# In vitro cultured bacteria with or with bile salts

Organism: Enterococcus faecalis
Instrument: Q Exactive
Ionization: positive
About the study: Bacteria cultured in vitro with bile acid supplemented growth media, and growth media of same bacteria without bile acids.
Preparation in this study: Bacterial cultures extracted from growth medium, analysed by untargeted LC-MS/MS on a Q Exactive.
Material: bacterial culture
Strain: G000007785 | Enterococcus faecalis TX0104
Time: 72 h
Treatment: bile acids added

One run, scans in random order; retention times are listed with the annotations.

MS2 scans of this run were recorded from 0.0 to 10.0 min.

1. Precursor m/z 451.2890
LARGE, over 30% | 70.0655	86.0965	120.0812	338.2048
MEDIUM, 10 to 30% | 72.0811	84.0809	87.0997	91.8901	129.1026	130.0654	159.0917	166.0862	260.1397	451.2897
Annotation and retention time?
C21H40N4NaO5+; most likely C21H40N4O5 as [M+Na]+. No structure assigned. Class: Polypeptides. This ion alone may not settle the call. (p = 0.92). Retention 3.0 min.
Fragment ions: 451.2897: C21H40N4NaO5+ precursor; 338.2048: C15H29N3NaO4+ (C6H11NO lost); 166.0862: C9H12NO2+; 159.0917: C10H11N2+; 130.0654: C9H8N+; 129.1026: C6H13N2O+; 120.0812: C8H10N+; 86.0965: C5H12N+; 84.0809: C5H10N+; 72.0811: C4H10N+; 70.0655: C4H8N+

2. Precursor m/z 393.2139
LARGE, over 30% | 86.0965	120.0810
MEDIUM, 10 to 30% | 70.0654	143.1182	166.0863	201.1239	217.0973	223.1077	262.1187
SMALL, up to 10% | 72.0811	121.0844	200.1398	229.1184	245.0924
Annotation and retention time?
C19H29N4O5+; most likely C19H28N4O5 as [M+H]+. No structure assigned. Class: Polypeptides. (p = 0.97). Retention 2.8 min.
Fragment ions: 262.1187: C13H16N3O3+ (C6H13NO2 lost); 245.0924: C13H13N2O3+ (C6H16N2O2 lost); 229.1184: C10H17N2O4+ (C9H12N2O lost); 223.1077: C11H15N2O3+ (C8H14N2O2 lost); 217.0973: C12H13N2O2+ (C7H16N2O3 lost); 201.1239: C9H17N2O3+ (C10H12N2O2 lost); 200.1398: C9H18N3O2+ (C10H11NO3 lost); 166.0863: C9H12NO2+; 143.1182: C7H15N2O+; 120.0810: C8H10N+; 86.0965: C5H12N+; 72.0811: C4H10N+; 70.0654: C4H8N+

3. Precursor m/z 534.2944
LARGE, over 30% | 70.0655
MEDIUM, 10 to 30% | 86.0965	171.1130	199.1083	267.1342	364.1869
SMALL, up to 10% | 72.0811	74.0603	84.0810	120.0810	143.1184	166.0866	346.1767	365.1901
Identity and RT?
C26H40N5O7+; most likely C26H39N5O7 as [M+H]+. No structure assigned. Class: Polypeptides. (p = 0.98). Retention 2.9 min.
Fragment ions: 364.1869: C18H26N3O5+ (C8H14N2O2 lost); 346.1767: C18H24N3O4+ (C8H16N2O3 lost); 267.1342: C13H19N2O4+; 199.1083: C9H15N2O3+; 171.1130: C8H15N2O2+; 166.0866: C9H12NO2+; 143.1184: C7H15N2O+; 120.0810: C8H10N+; 86.0965: C5H12N+; 84.0810: C5H10N+; 74.0603: C3H8NO+; 72.0811: C4H10N+; 70.0655: C4H8N+

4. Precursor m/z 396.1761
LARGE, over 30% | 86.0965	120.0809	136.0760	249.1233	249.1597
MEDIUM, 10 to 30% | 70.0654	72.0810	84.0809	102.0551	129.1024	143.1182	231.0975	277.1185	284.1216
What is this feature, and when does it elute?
C18H26N3O7+; most likely C18H25N3O7 as [M+H]+. No structure assigned. Class: Polypeptides. (p = 0.96). Retention 1.2 min.
Fragment ions: 277.1185: C14H17N2O4+ (C4H9NO3 lost); 249.1597: C14H21N2O2+ (C4H5NO5 lost); 249.1233: C13H17N2O3+ (C5H9NO4 lost); 231.0975: C9H15N2O5+ (C9H11NO2 lost); 143.1182: C7H15N2O+; 136.0760: C8H10NO+; 129.1024: C6H13N2O+; 120.0809: C8H10N+; 102.0551: C4H8NO2+; 86.0965: C5H12N+; 84.0809: C5H10N+; 72.0810: C4H10N+; 70.0654: C4H8N+
Ranked candidates for C18H25N3O7 [M+H]+: Val-Asp-Tyr, CC(C)C(N)C(=O)NC(CC(=O)O)C(=O)NC(Cc1ccc(O)cc1)C(=O)O (49%); other (51%)

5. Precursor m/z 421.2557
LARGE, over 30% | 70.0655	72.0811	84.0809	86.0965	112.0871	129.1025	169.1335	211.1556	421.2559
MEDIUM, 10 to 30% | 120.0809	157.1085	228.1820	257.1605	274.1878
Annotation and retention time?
C20H33N6O4+; most likely C20H32N6O4 as [M+H]+. No structure assigned. (p = 0.98). Retention 1.4 min.
Fragment ions: 421.2559: C20H33N6O4+ precursor; 274.1878: C11H24N5O3+ (C9H9NO lost); 257.1605: C11H21N4O3+ (C9H12N2O lost); 228.1820: C10H22N5O+ (C10H11NO3 lost); 211.1556: C10H19N4O+; 169.1335: C9H17N2O+; 157.1085: C6H13N4O+; 129.1025: C6H13N2O+; 120.0809: C8H10N+; 112.0871: C5H10N3+; 86.0965: C5H12N+; 84.0809: C5H10N+; 72.0811: C4H10N+; 70.0655: C4H8N+
Ranked candidates for C20H32N6O4 [M+H]+: Arg-Val-Phe, CC(C)C(NC(=O)C(N)CCCN=C(N)N)C(=O)NC(Cc1ccccc1)C(=O)O (49%); other (51%)

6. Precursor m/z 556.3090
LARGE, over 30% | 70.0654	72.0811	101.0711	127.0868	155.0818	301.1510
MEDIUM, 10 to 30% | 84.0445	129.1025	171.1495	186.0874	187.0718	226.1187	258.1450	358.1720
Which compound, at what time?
C24H42N7O8+; most likely C24H41N7O8 as [M+H]+. No structure assigned. Class: Polypeptides. (p = 0.99). Retention 0.7 min.
Fragment ions: 358.1720: C14H24N5O6+ (C10H18N2O2 lost); 301.1510: C12H21N4O5+; 258.1450: C11H20N3O4+; 226.1187: C10H16N3O3+; 187.0718: C7H11N2O4+; 186.0874: C7H12N3O3+; 171.1495: C9H19N2O+; 155.0818: C7H11N2O2+; 129.1025: C6H13N2O+; 127.0868: C6H11N2O+; 101.0711: C4H9N2O+; 84.0445: C4H6NO+; 72.0811: C4H10N+; 70.0654: C4H8N+

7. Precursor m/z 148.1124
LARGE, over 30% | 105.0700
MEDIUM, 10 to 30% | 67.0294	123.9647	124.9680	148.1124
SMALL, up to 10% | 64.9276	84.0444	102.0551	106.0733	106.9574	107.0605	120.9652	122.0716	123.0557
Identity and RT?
Composition C10H14N+; not identified further. (p = 0.94). Retention 8.3 min.
Fragment ions: 148.1124: C10H14N+ precursor; 105.0700: C8H9+ (C2H5N lost)

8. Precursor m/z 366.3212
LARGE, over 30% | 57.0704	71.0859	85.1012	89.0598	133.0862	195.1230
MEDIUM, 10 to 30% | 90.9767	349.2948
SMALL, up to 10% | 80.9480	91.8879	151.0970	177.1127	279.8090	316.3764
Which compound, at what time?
C19H44NO5+; most likely C19H40O5 as [M+NH4]+. No structure assigned. Class: Organooxygen compounds. (p = 0.94). Retention 5.7 min.
Fragment ions: 349.2948: C19H41O5+ (NH3 lost); 195.1230: C8H19O5+ (C11H25N lost); 151.0970: C6H15O4+; 85.1012: C6H13+; 71.0859: C5H11+; 57.0704: C4H9+
Ranked candidates for C19H40O5 [M+NH4]+: 2-[2-[2-(2-undecoxyethoxy)ethoxy]ethoxy]ethanol, CCCCCCCCCCCOCCOCCOCCOCCO (49%); other (51%)

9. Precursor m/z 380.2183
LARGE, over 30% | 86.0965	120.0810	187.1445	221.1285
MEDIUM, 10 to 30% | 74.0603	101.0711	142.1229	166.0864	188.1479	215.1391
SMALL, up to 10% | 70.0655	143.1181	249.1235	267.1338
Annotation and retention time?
C19H30N3O5+; most likely C19H29N3O5 as [M+H]+. No structure assigned. (p = 0.96). Retention 2.7 min.
Fragment ions: 267.1338: C13H19N2O4+ (C6H11NO lost); 249.1235: C13H17N2O3+ (C6H13NO2 lost); 221.1285: C12H17N2O2+ (C7H13NO3 lost); 215.1391: C10H19N2O3+ (C9H11NO2 lost); 187.1445: C9H19N2O2+ (C10H11NO3 lost); 166.0864: C9H12NO2+; 143.1181: C7H15N2O+; 142.1229: C8H16NO+; 120.0810: C8H10N+; 101.0711: C4H9N2O+; 86.0965: C5H12N+; 74.0603: C3H8NO+; 70.0655: C4H8N+
Ranked candidates for C19H29N3O5 [M+H]+: Thr-Ile-Phe, CCC(C)C(NC(=O)C(N)C(C)O)C(=O)NC(Cc1ccccc1)C(=O)O (44%); Thr-Leu-Phe, CC(C)CC(NC(=O)C(N)C(C)O)C(=O)NC(Cc1ccccc1)C(=O)O (7%); other (49%)
